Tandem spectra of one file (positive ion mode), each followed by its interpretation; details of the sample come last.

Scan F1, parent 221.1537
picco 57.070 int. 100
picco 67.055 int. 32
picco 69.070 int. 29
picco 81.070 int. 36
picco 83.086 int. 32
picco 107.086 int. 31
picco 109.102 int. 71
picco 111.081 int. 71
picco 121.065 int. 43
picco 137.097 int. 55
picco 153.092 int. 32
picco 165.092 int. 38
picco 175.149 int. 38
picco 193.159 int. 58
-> Ion formula C14H21O2+; adduct and structure open. Retention time: 840 s. Energy setting: 35.
Peak assignments: 57.070 C4H9+; 67.055 C5H7+; 69.070 C5H9+; 81.070 C6H9+; 83.086 C6H11+; 107.086 C8H11+; 109.102 C8H13+; 111.081 C7H11O+; 121.065 C8H9O+; 137.097 C9H13O+ loss of C5H8O; 153.092 C9H13O2+ loss of C5H8; 165.092 C10H13O2+ loss of C4H8; 175.149 C13H19+ loss of CH2O2; 193.159 C13H21O+ loss of CO

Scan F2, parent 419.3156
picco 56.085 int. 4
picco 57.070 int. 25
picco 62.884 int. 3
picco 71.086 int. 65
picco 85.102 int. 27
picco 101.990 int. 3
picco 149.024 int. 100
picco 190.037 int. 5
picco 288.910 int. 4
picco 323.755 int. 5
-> Formula only (level 4): C26H42O4, [M+H]+. Retention time: 839 s. Energy setting: 35.
Peak assignments: 57.070 C4H9+; 71.086 C5H11+; 85.102 C6H13+; 149.024 C8H5O3+

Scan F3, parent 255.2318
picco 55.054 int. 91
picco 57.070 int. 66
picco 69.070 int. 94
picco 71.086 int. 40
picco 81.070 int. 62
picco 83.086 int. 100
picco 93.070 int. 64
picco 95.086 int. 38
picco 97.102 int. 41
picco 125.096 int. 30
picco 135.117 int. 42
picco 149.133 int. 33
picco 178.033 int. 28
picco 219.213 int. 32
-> Ion formula C16H31O2+; adduct and structure open. Retention time: 841 s. Energy setting: 35.
Peak assignments: 55.054 C4H7+; 57.070 C4H9+; 69.070 C5H9+; 71.086 C5H11+; 81.070 C6H9+; 83.086 C6H11+; 93.070 C7H9+; 95.086 C7H11+; 97.102 C7H13+; 125.096 C8H13O+; 135.117 C10H15+

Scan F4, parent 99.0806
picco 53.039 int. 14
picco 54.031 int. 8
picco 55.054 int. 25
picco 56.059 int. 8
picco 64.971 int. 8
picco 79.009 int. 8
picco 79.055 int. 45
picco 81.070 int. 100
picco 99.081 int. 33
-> C6H11O+; most likely C6H10O as [M+H]+. No structure assigned. Retention time: 841 s. Energy setting: 35.
Peak assignments: 53.039 C4H5+ loss of C2H6O; 55.054 C4H7+ loss of C2H4O; 81.070 C6H9+ loss of H2O; 99.081 C6H11O+ precursor
Chance of each structure for C6H10O [M+H]+: Cyclohexanone, O=C1CCCCC1 12%; 3-methylcyclopentanone, CC1CCC(=O)C1 8%; 4-hexen-3-one, CC=CC(=O)CC 7%; not listed 73%

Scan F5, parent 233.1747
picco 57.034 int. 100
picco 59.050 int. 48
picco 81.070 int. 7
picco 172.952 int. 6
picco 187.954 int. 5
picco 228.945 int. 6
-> Ion formula C12H25O4+; adduct and structure open. Retention time: 841 s. Energy setting: 35.
Peak assignments: 57.034 C3H5O+; 59.050 C3H7O+; 81.070 C6H9+
Chance of each structure: C=CCOCC(C)OCC(C)OCC(C)O as [M+H]+ 5%; Tetrapropylene glycol, CC(O)COC(C)COC(C)COC(C)CO as [M+H-H2O]+ 5%; not listed 90%

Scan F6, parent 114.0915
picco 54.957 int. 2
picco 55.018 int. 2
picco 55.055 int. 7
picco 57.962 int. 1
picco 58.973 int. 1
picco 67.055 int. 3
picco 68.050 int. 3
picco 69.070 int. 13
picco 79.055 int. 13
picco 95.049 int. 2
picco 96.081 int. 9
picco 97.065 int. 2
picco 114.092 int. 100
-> Ion formula C6H12NO+; adduct and structure open. Retention time: 840 s. Energy setting: 35.
Peak assignments: 55.018 C3H3O+ loss of C3H9N; 55.055 C4H7+ loss of C2H5NO; 67.055 C5H7+ loss of CH5NO; 68.050 C4H6N+ loss of C2H6O; 69.070 C5H9+ loss of CH3NO; 79.055 C6H7+ loss of H2O + NH3; 96.081 C6H10N+ loss of H2O; 97.065 C6H9O+ loss of NH3; 114.092 C6H12NO+ precursor

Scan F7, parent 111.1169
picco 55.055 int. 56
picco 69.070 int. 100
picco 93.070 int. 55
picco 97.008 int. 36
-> Ion formula C8H15+; adduct and structure open. Retention time: 839 s. Energy setting: 35.
Peak assignments: 55.055 C4H7+ loss of C4H8; 69.070 C5H9+ loss of C3H6

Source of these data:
Source: Vibrio cholerae
Acquired on: Thermo Fusion Orbitrap
Material: bacterial cells
Strain: N16961 background
Method: rp pos
Run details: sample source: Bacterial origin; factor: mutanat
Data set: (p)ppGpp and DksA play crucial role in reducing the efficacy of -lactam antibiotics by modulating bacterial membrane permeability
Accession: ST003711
